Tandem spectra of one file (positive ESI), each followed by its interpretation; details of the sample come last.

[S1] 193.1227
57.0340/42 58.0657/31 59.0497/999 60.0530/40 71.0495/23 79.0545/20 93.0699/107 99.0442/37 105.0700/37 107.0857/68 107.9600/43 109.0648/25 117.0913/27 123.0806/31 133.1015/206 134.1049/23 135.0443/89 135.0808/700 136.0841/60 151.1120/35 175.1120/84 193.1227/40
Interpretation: The ion is C12H17O2+. (p = 1.00). Retention 134 s.
Annotated peaks: 57.0340 C3H5O+; 59.0497 C3H7O+; 93.0699 C7H9+; 107.0857 C8H11+; 133.1015 C10H13+; 135.0443 C8H7O2+; 135.0808 C9H11O+; 175.1120 C12H15O+; 193.1227 precursor

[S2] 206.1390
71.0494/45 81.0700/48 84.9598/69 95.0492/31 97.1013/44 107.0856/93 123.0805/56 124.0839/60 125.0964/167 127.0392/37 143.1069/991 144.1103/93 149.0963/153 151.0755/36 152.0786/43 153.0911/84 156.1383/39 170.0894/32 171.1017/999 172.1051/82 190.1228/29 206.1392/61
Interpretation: Ion C9H20NO4+, likely [M+NH4]+ of C9H16O4; structure open. (p = 0.94). Retention 136 s.
Annotated peaks: 71.0494 C4H7O+; 81.0700 C6H9+; 97.1013 C7H13+; 107.0856 C8H11+; 123.0805 C8H11O+; 125.0964 C8H13O+; 143.1069 C8H15O2+; 153.0911 C9H13O2+; 171.1017 C9H15O3+; 206.1392 precursor
Possible structures for C9H16O4 [M+NH4]+ (probability): 2-hydroxy-7-methyl-6-oxooctanoic acid, CC(C)C(=O)CCCC(O)C(=O)O: 0.05; 2-propan-2-ylhexanedioic acid, CC(C)C(CCCC(=O)O)C(=O)O: 0.05; Azelaic acid, O=C(O)CCCCCCCC(=O)O: 0.04; 2-hydroxy-3-methyl-3-(oxolan-2-yl)butanoic acid, CC(C)(C1CCCO1)C(O)C(=O)O: 0.03; 2-hydroxy-5-methyl-2-(2-oxoethyl)hexanoic acid, CC(C)CCC(O)(CC=O)C(=O)O: 0.03; none of these: 0.80

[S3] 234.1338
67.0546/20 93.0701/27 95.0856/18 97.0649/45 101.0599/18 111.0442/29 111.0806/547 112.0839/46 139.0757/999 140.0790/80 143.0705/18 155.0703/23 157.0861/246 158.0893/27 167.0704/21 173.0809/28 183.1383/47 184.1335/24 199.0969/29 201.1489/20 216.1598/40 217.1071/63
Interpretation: Ion C10H20NO5+, likely [M+NH4]+ of C10H16O5; structure open. (p = 0.99). Retention 136 s.
Annotated peaks: 97.0649 C6H9O+; 111.0806 C7H11O+; 139.0757 C8H11O2+; 157.0861 C8H13O3+; 217.1071 C10H17O5+

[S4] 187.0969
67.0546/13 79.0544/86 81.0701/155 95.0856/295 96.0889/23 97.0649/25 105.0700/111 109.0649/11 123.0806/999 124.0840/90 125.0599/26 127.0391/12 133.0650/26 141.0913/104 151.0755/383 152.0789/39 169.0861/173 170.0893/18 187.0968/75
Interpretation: The ion is C9H15O4+. (p = 1.00). Retention 137 s.
Annotated peaks: 79.0544 C6H7+; 81.0701 C6H9+; 95.0856 C7H11+; 105.0700 C8H9+; 123.0806 C8H11O+; 141.0913 C8H13O2+; 151.0755 C9H11O2+; 169.0861 C9H13O3+; 187.0968 precursor

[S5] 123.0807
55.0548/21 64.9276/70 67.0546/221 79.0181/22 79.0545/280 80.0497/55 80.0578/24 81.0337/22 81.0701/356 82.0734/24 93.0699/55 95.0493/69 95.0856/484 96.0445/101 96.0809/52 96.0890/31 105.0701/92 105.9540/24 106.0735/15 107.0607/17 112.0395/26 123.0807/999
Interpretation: The ion is C8H11O+. (p = 1.00) May be an in-source fragment of S4. Retention 138 s.
Annotated peaks: 55.0548 C4H7+; 67.0546 C5H7+; 79.0181 C5H3O+; 79.0545 C6H7+; 81.0337 C5H5O+; 81.0701 C6H9+; 93.0699 C7H9+; 95.0493 C6H7O+; 95.0856 C7H11+; 105.0701 C8H9+; 123.0807 precursor

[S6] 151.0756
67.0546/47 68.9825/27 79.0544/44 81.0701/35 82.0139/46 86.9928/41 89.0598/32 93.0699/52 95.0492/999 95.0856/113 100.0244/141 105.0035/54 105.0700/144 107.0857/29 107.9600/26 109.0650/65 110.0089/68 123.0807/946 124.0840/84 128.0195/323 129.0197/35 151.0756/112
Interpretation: The ion is C9H11O2+. (p = 0.96). Retention 138 s.
Annotated peaks: 67.0546 C5H7+; 79.0544 C6H7+; 93.0699 C7H9+; 95.0492 C6H7O+; 95.0856 C7H11+; 105.0700 C8H9+; 109.0650 C7H9O+; 123.0807 C8H11O+; 151.0756 precursor

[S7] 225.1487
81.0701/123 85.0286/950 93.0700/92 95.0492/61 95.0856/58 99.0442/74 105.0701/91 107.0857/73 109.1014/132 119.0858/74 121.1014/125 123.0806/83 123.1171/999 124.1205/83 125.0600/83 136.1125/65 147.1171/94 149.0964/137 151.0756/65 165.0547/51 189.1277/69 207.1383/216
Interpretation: The ion is C13H21O3+. (p = 1.00). Retention 138 s.
Annotated peaks: 81.0701 C6H9+; 85.0286 C4H5O2+; 93.0700 C7H9+; 95.0492 C6H7O+; 95.0856 C7H11+; 99.0442 C5H7O2+; 105.0701 C8H9+; 107.0857 C8H11+; 109.1014 C8H13+; 119.0858 C9H11+; 121.1014 C9H13+; 123.0806 C8H11O+; 123.1171 C9H15+; 125.0600 C7H9O2+; 147.1171 C11H15+; 149.0964 C10H13O+; 151.0756 C9H11O2+; 189.1277 C13H17O+; 207.1383 C13H19O2+

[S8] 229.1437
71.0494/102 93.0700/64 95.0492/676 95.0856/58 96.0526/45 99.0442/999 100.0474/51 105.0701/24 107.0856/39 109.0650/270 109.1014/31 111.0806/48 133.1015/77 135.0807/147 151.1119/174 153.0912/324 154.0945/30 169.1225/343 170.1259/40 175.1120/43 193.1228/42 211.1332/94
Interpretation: The ion is C12H21O4+. (p = 1.00). Retention 140 s.
Annotated peaks: 71.0494 C4H7O+; 93.0700 C7H9+; 95.0492 C6H7O+; 95.0856 C7H11+; 99.0442 C5H7O2+; 109.0650 C7H9O+; 111.0806 C7H11O+; 133.1015 C10H13+; 135.0807 C9H11O+; 151.1119 C10H15O+; 153.0912 C9H13O2+; 169.1225 C10H17O2+; 175.1120 C12H15O+; 193.1228 C12H17O2+; 211.1332 C12H19O3+

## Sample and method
Species: Homo sapiens
Instrument: Q Exactive
Study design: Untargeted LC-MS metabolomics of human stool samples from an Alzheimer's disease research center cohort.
Run details: material: stool
Title: U19 Stanford ADRC Samples
